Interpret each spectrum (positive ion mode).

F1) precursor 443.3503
strong (>30%): 165.091 [C10H13O2+]
medium (5-30%): 109.103 119.084 121.101 [C9H13+] 123.119 133.101 [C10H13+] 135.116 144.104 147.117 [C11H15+] 149.096 [C10H13O+] 159.118 166.094 173.129 175.148 [C13H19+] 180.102 189.166 201.161 203.177 205.120 413.235 443.353 [C29H47O3+ precursor]
weak (<5%): 185.134
ID: Ion formula C29H47O3+; adduct and structure open. Likely class: Prenol lipids. Confidence 0.99. RT 8.6 min.
Possible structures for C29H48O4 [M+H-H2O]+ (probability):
  13'-carboxy-alpha-tocopherol, Cc1c(C)c2c(c(C)c1O)CCC(C)(CCCC(C)CCCC(C)CCCC(C)C(=O)O)O2 0.12
  other 0.88

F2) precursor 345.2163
strong (>30%): 284.200 [C19H26NO+ (loss of CH3NO2)] 285.195 [C18H25N2O+ (loss of C2H4O2)]
medium (5-30%): 146.061 [C9H8NO+ (loss of C11H21NO2)] 147.055 [C8H7N2O+ (loss of C12H22O2)] 161.072 [C9H9N2O+ (loss of C11H20O2)] 162.055 [C9H8NO2+ (loss of C11H21NO)] 170.059 [C11H8NO+ (loss of C9H21NO2)] 172.039 [C10H6NO2+ (loss of C10H23NO)] 184.075 [C12H10NO+ (loss of C8H19NO2)] 185.073 187.085 198.091 [C13H12NO+ (loss of C7H17NO2)] 199.086 [C12H11N2O+ (loss of C8H18O2)] 201.065 [C11H9N2O2+ (loss of C9H20O)] 205.060 [C10H9N2O3+ (loss of C10H20)] 206.067 207.074 216.065 [C12H10NO3+ (loss of C8H19N)] 219.076 [C11H11N2O3+ (loss of C9H18)] 240.231 286.198 345.216 [C20H29N2O3+ precursor]
ID: Ion C20H29N2O3+, likely [M+H]+ of C20H28N2O3; structure open. Confidence 0.85. RT 7.0 min.

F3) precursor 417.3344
strong (>30%): 107.087 121.101 [C9H13+] 133.100 135.117 [C10H15+] 145.101 [C11H13+] 147.116 [C11H15+] 149.131 159.116 161.132 [C12H17+] 175.150 215.180 [C16H23+] 247.168 [C16H23O2+ (loss of C11H22O)] 357.278 [C24H37O2+ (loss of C3H8O)] 358.280 381.314 [C27H41O+ (loss of 2 H2O)] 415.280
medium (5-30%): 123.117 [C9H15+] 163.147 [C12H19+] 173.132 [C13H17+] 187.149 [C14H19+] 189.164 [C14H21+] 255.208
ID: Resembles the [M+H-H2O]+ spectrum of Deoxycholic acid (CC(CCC(=O)O)C1CCC2C3CCC4CC(O)CCC4(C)C3CC(O)C12C, m/z 375.2894); the precursor differs by +C3H6. Ion formula C27H45O3+. Treat the relationship as a lead only. RT 7.4 min.

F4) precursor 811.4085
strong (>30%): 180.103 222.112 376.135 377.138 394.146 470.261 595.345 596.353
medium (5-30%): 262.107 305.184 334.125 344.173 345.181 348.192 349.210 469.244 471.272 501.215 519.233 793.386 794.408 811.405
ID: No annotation. RT 6.9 min.

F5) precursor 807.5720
strong (>30%): 413.265 [C24H38NaO4+] 415.282 [C24H40NaO4+]
medium (5-30%): 357.277 414.268 416.285 433.291
weak (<5%): 358.281 417.286 434.295 449.255 608.416 608.919 609.421 805.526
ID: Ion formula C48H80NaO8+; adduct and structure open. Likely class: Steroids and steroid derivatives. Confidence 1.00. RT 7.9 min.

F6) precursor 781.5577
strong (>30%): 309.257 [C23H33+] 355.261 [C24H35O2+] 371.257 [C24H35O3+] 373.272 [C24H37O3+] 391.283 [C24H39O4+]
medium (5-30%): 147.116 [C11H15+] 215.180 [C16H23+] 310.261 325.252 [C23H33O+] 326.255 327.264 337.253 [C24H33O+] 338.257 353.246 [C24H33O2+] 356.265 357.276 372.260 374.277 389.268 [C24H37O4+] 392.284
weak (<5%): 245.152 319.240 [C24H31+]
ID: Ion formula C48H77O8+; adduct and structure open. Likely class: Steroids and steroid derivatives. Confidence 0.95. RT 7.5 min.

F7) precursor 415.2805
strong (>30%): 135.117 [C10H15+] 147.116 [C11H15+] 161.132 [C12H17+] 357.277
medium (5-30%): 109.100 [C8H13+] 118.085 119.088 121.101 [C9H13+] 130.064 133.101 [C10H13+] 149.133 [C11H17+] 175.148 [C13H19+] 195.139 [C12H19O2+] 203.178 209.153 [C13H21O2+] 213.165 [C16H21+] 215.178 [C16H23+] 247.168 [C14H24NaO2+ (loss of C10H16O2)] 261.186 [C17H25O2+ (loss of C7H15NaO2)] 339.266 [C22H36NaO+ (loss of C2H4O3)] 358.282 415.282 [C24H40NaO4+ precursor]
ID: Deoxycholic acid, CC(CCC(=O)O)C1CCC2C3CCC4CC(O)CCC4(C)C3CC(O)C12C or a close isomer (C24H40O4, [M+Na]+). Likely class: Steroids and steroid derivatives. Confidence 0.91. RT 7.3 min.
Possible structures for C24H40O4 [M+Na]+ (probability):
  Deoxycholic acid, CC(CCC(=O)O)C1CCC2C3CCC4CC(O)CCC4(C)C3CC(O)C12C 0.44
  CC(CCC(=O)O)C1CCC2C3CCC4CC(O)CCC4(C)C3C(O)CC12C 0.06
  ChenoDeoxyCholic acid, CC(CCC(=O)O)C1CCC2C3C(O)CC4CC(O)CCC4(C)C3CCC12C 0.05
  CC(CCC(=O)O)C1CC(O)C2C3CCC4CC(O)CCC4(C)C3CCC12C 0.03
  Avideoxycholic acid, CC(CCC(=O)O)C1C(O)CC2C3CCC4CC(O)CCC4(C)C3CCC21C 0.03
  other 0.39

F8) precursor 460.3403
strong (>30%): 149.096 [C10H13O+] 156.103 [C8H14NO2+] 161.133 [C12H17+] 176.106 [C11H14NO+] 255.210 [C19H27+] 273.220 385.298 [C25H39NO2+•] 410.304 [C27H40NO2+ (loss of CH6O2)] 411.303 428.312 460.342 [C28H46NO4+ precursor]
medium (5-30%): 135.117 [C10H15+] 147.115 154.086 [C8H12NO2+] 159.117 [C12H15+] 164.108 165.092 [C10H13O2+] 175.113 180.102 [C10H14NO2+] 274.224 386.298 429.316
ID: Ion formula C28H46NO4+; adduct and structure open. Confidence 0.94. RT 7.7 min.

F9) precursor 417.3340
strong (>30%): 105.070 [C8H9+] 107.086 [C8H11+] 119.086 [C9H11+] 123.115 125.097 [C8H13O+] 135.117 [C10H15+] 145.103 147.116 [C11H15+] 157.101 [C12H13+] 159.116 [C12H15+] 161.133 [C12H17+] 175.107 185.136 201.164 [C15H21+] 213.162 215.179 [C16H23+] 255.209 [C19H27+ (loss of C8H18O3)] 273.218 357.272 381.311 383.331 399.326 [C27H43O2+ (loss of H2O)]
ID: Ion formula C27H45O3+; adduct and structure open. Likely class: Steroids and steroid derivatives. Confidence 1.00. RT 7.8 min.
Possible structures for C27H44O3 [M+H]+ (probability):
  Secalciferol, C=C1CCC(O)CC1=CC=C1CCCC2(C)C1CCC2C(C)CCC(O)C(C)(C)O 0.10
  Calcitriol, C=C1C(=CC=C2CCCC3(C)C2CCC3C(C)CCCC(C)(C)O)CC(O)CC1O 0.09
  20S,23-dihydroxycholecalciferol, C=C1CCC(O)CC1=CC=C1CCCC2(C)C1CCC2C(C)(O)CC(O)CC(C)C 0.03
  other 0.78

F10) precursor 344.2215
strong (>30%): 135.045 [C8H7O2+] 344.221 [C21H30NO3+ precursor]
medium (5-30%): 112.076 [C6H10NO+] 136.048 222.184 [C14H24NO+ (loss of C7H6O2)]
weak (<5%): 98.097 [C6H12N+] 105.033 113.080 131.048 140.106 [C8H14NO+] 145.065 [C10H9O+ (loss of C11H21NO2)] 149.060 154.123 [C9H16NO+ (loss of C12H14O2)] 157.068 161.059 163.075 168.139 175.074 177.092 196.168 211.110 241.123
ID: C21H29NO3, [M+H]+: Piperolein B or an isomer (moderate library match). O=C(CCCCCCC=Cc1ccc2c(c1)OCO2)N1CCCCC1. Belongs to Benzodioxoles. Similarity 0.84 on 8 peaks. RT 9.1 min.

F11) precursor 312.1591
strong (>30%): 141.070 [C11H9+ (loss of C8H13NO3)] 169.065 [C12H9O+ (loss of C7H13NO2)] 227.070 [C14H11O3+ (loss of C5H11N)]
medium (5-30%): 103.055 [C8H7+] 131.049 [C9H7O+ (loss of C10H15NO2)] 138.091 [C8H12NO+ (loss of C11H10O2)] 142.074 161.060 [C10H9O2+ (loss of C9H13NO)] 170.068 197.059 [C13H9O2+ (loss of C6H13NO)] 199.075 [C13H11O2+ (loss of C6H11NO)] 228.074
weak (<5%): 112.076 [C6H10NO+] 115.054 135.044 159.044 [C10H7O2+ (loss of C9H15NO)] 164.106 171.076 185.061 198.062 200.078 312.156 [C19H22NO3+ precursor]
ID: Ion formula C19H22NO3+; adduct and structure open. Likely class: Benzodioxoles. Confidence 1.00. RT 8.0 min.

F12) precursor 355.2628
strong (>30%): 145.101 [C11H13+] 147.116 [C11H15+] 149.132 [C11H17+] 161.132 [C12H17+ (loss of C12H18O2)] 309.257 [C23H33+ (loss of CH2O2)]
medium (5-30%): 105.072 109.100 121.101 [C9H13+] 133.101 [C10H13+] 159.117 [C12H15+ (loss of C12H20O2)] 171.115 187.147 [C14H19+ (loss of C10H16O2)] 199.148 [C15H19+ (loss of C9H16O2)] 201.164 [C15H21+ (loss of C9H14O2)] 209.129 213.163 [C16H21+ (loss of C8H14O2)] 215.178 227.180 [C17H23+ (loss of C7H12O2)] 228.138 245.154 [C16H21O2+ (loss of C8H14)] 310.260 355.263 [C24H35O2+ precursor]
ID: Ion formula C24H35O2+; adduct and structure open. Likely class: Steroids and steroid derivatives. May be an in-source fragment. Confidence 1.00. RT 7.4 min.

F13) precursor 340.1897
strong (>30%): 103.056 112.077 [C6H10NO+] 131.050 [C9H7O+] 161.060 [C10H9O2+ (loss of C11H17NO)] 164.106 [C10H14NO+ (loss of C11H12O2)] 179.130 [C11H17NO+•] 340.190 [C21H26NO3+ precursor]
medium (5-30%): 132.053 138.092 [C8H12NO+] 150.092 [C9H12NO+ (loss of C12H14O2)] 151.100 162.062 162.132 178.123 [C11H16NO+ (loss of C10H10O2)] 180.133 187.075 [C12H11O2+ (loss of C9H15NO)] 227.108
weak (<5%): 135.043 [C8H7O2+] 137.083 139.095 185.057 213.091
ID: Ion formula C21H26NO3+; adduct and structure open. Likely class: Benzodioxoles. Confidence 0.99. RT 8.7 min.

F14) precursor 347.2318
strong (>30%): 149.071 [C8H9N2O+ (loss of C12H22O2)] 175.086 [C10H11N2O+ (loss of C10H20O2)] 218.080 [C12H12NO3+ (loss of C8H19N)] 221.091 [C11H13N2O3+ (loss of C9H18)] 347.231 [C20H31N2O3+ precursor]
medium (5-30%): 130.065 [C9H8N+] 136.064 146.060 [C9H8NO+] 150.054 158.060 [C10H8NO+ (loss of C10H23NO2)] 159.067 [C10H9NO+•] 161.070 [C9H9N2O+ (loss of C11H22O2)] 172.074 176.089 192.064 219.081 244.206 [C17H26N+ (loss of C3H5NO3)] 270.187 [C18H24NO+ (loss of C2H7NO2)] 287.211 [C18H27N2O+ (loss of C2H4O2)] 304.227 [C19H30NO2+ (loss of HNCO)] 329.220 330.206 [C20H28NO3+ (loss of NH3)]
ID: Ion C20H31N2O3+, likely [M+H]+ of C20H30N2O3; structure open. Confidence 0.89. RT 6.9 min.

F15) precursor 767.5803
strong (>30%): 357.277 [C24H37O2+]
medium (5-30%): 135.116 [C10H15+] 161.130 180.103 247.165 339.265 340.272 358.281 375.286
weak (<5%): 133.101 149.132 175.151 181.124 195.138 201.162 215.177 216.142 221.154 229.196 [C17H25+] 269.227 321.257 [C24H33+] 359.284
ID: Ion formula C48H79O7+; adduct and structure open. This ion alone may not settle the call. Confidence 0.93. RT 7.3 min.

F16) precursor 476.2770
strong (>30%): 109.104 149.096 [C10H13O+] 161.133 [C12H17+] 165.090 [C10H13O2+] 201.162 335.256 431.246 473.317
medium (5-30%): 95.086 [C7H11+] 107.085 [C8H11+] 131.085 [C10H11+] 137.095 [C9H13O+] 159.117 [C12H15+] 163.111 [C11H15O+] 189.123 191.175 205.120 219.136 357.276 395.223 [C21H34NO4P+•] 474.320 476.272 [C23H43NO7P+ precursor]
ID: Level 3: LPE 18:3 | C23H42NO7P | [M+H]+. RT 8.0 min.

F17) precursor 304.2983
strong (>30%): 212.237 [C14H30N+ (loss of C7H8)] 304.298 [C21H38N+ precursor]
medium (5-30%): 91.055 [C7H7+] 115.054 119.086 [C9H11+ (loss of C12H27N)] 121.100 133.101 [C10H13+ (loss of C11H25N)] 139.069 145.101 [C11H13+ (loss of C10H25N)] 149.095 149.128 170.067 180.100 189.166 203.037 211.110 213.237 219.066 251.128 257.220 263.165 285.254
ID: Ion formula C21H38N+; adduct and structure open. Likely class: Benzene and substituted derivatives. Confidence 0.99. RT 8.6 min.

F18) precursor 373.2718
strong (>30%): 123.044 [C7H7O2+] 149.060 [C9H9O2+] 163.075 [C10H11O2+]
medium (5-30%): 97.068 109.066 109.100 121.066 [C8H9O+] 121.101 [C9H13+] 131.086 [C10H11+] 133.101 [C10H13+] 135.119 145.101 [C11H13+] 149.133 [C11H17+] 159.120 161.132 [C12H17+] 173.131 187.148 [C14H19+ (loss of C10H18O3)] 301.180 [C19H25O3+ (loss of C5H12)] 337.248 355.261 [C24H35O2+ (loss of H2O)] 357.276 371.260
ID: Ion formula C24H37O3+; adduct and structure open. Confidence 0.95. RT 8.7 min.

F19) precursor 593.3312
strong (>30%): 180.101 [C10H14NO2+] 301.154 [C17H21N2O3+]
medium (5-30%): 181.104 299.138 [C17H19N2O3+] 300.139 302.156 470.263 [C26H36N3O5+ (loss of C7H9NO)]
weak (<5%): 271.143 272.154 273.161 303.159 304.160 305.184 306.189 344.172 345.180 466.228 591.384
ID: Ion C33H45N4O6+, likely [M+H]+ of C33H44N4O6; structure open. Likely class: Tetrapyrroles and derivatives. Confidence 0.97. RT 8.5 min.
Possible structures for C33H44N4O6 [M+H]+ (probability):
  Urobilinogen, CCC1=C(C)C(Cc2[nH]c(Cc3[nH]c(CC4NC(=O)C(C)=C4CC)c(C)c3CCC(=O)O)c(CCC(=O)O)c2C)NC1=O 0.45
  other 0.55

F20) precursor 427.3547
strong (>30%): 95.089 105.072 145.100 [C11H13+] 147.117 [C11H15+] 149.096 [C10H13O+] 161.132 [C12H17+] 165.091 [C10H13O2+] 177.164 [C13H21+] 189.129 201.162
medium (5-30%): 97.065 [C6H9O+] 107.086 [C8H11+] 119.085 [C9H11+] 121.100 133.101 [C10H13+] 149.131 163.146 175.148 [C13H19+] 187.147 189.163 [C14H21+] 205.159 [C14H21O+] 233.191 [C16H25O+ (loss of C13H22O)]
ID: Ion formula C29H47O2+; adduct and structure open. Confidence 0.90. RT 8.5 min.

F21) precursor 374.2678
strong (>30%): 123.045 [C7H7O2+] 374.268 [C23H36NO3+ precursor]
medium (5-30%): 95.082 107.049 [C7H7O+] 121.101 [C9H13+] 124.046 135.117 [C10H15+] 147.118 149.060 [C9H9O2+] 159.118 [C12H15+] 161.132 [C12H17+] 163.077 165.092 213.159 215.176 301.179 [C19H25O3+ (loss of C4H11N)] 301.204 [C19H27NO2+•] 335.189 337.251 355.265 357.279 372.277
ID: Ion formula C23H36NO3+; adduct and structure open. Confidence 0.91. RT 8.8 min.

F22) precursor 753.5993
strong (>30%): 359.293 [C24H39O2+]
medium (5-30%): 135.117 [C10H15+] 149.133 [C11H17+] 163.148 [C12H19+] 177.163 [C13H21+] 181.122 [C11H17O2+] 195.138 [C12H19O2+] 209.153 [C13H21O2+] 223.167 235.169 [C15H23O2+] 245.226 [C18H29+] 249.184 [C16H25O2+] 263.199 [C17H27O2+] 323.273 [C24H35+] 341.282 342.285 360.296
weak (<5%): 169.121 [C10H17O2+] 191.179 [C14H23+] 205.157 217.195 [C16H25+] 361.298
ID: Ion formula C48H81O6+; adduct and structure open. Likely class: Steroids and steroid derivatives. Confidence 1.00. RT 9.2 min.

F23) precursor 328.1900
strong (>30%): 103.055 [C8H7+] 131.050 [C9H7O+ (loss of C11H19NO2)]
medium (5-30%): 132.053 135.043 [C8H7O2+ (loss of C12H19NO)] 152.107 [C9H14NO+ (loss of C11H12O2)] 161.060 [C10H9O2+ (loss of C10H17NO)] 167.130
weak (<5%): 96.045 104.058 129.070 136.050 149.063 157.065 162.063 168.133 187.074 197.095 199.108 213.092 227.107 255.104 328.188 [C20H26NO3+ precursor]
ID: Ion formula C20H26NO3+; adduct and structure open. Likely class: Benzodioxoles. Confidence 1.00. RT 8.5 min.

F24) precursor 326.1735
strong (>30%): 98.061 103.055 [C8H7+] 131.049 [C9H7O+ (loss of C11H17NO2)] 132.054 137.060 [C8H9O2+ (loss of C12H15NO)] 150.091 [C9H12NO+ (loss of C11H12O2)] 161.060 [C10H9O2+ (loss of C10H15NO)] 165.114 [C10H15NO+•] 326.173 [C20H24NO3+ precursor]
medium (5-30%): 111.084 124.076 [C7H10NO+] 136.075 137.083 [C8H11NO+•] 166.120 191.103 197.097 199.148 [C15H19+ (loss of C5H5NO3)] 202.065 227.109 237.090 [C16H13O2+ (loss of C4H11NO)] 248.160 255.099
ID: Ion C20H24NO3+, likely [M+H]+ of C20H23NO3; structure open. Likely class: Benzodioxoles. Confidence 0.93. RT 8.1 min.
Possible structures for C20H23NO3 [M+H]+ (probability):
  O=C(C=CC=CCCC=Cc1ccc2c(c1)OCO2)N1CCCC1 0.53
  other 0.47

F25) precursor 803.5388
strong (>30%): 411.250 [C24H36NaO4+] 413.266 [C24H38NaO4+]
medium (5-30%): 412.253 414.268
weak (<5%): 415.271 431.274
ID: Ion formula C48H76NaO8+; adduct and structure open. Likely class: Steroids and steroid derivatives. Confidence 1.00. RT 7.5 min.

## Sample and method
Species: Homo sapiens
Instrument: maXis
Material: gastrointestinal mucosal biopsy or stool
Method: aqueous extract, maXis
Dataset: Human dataset
MassIVE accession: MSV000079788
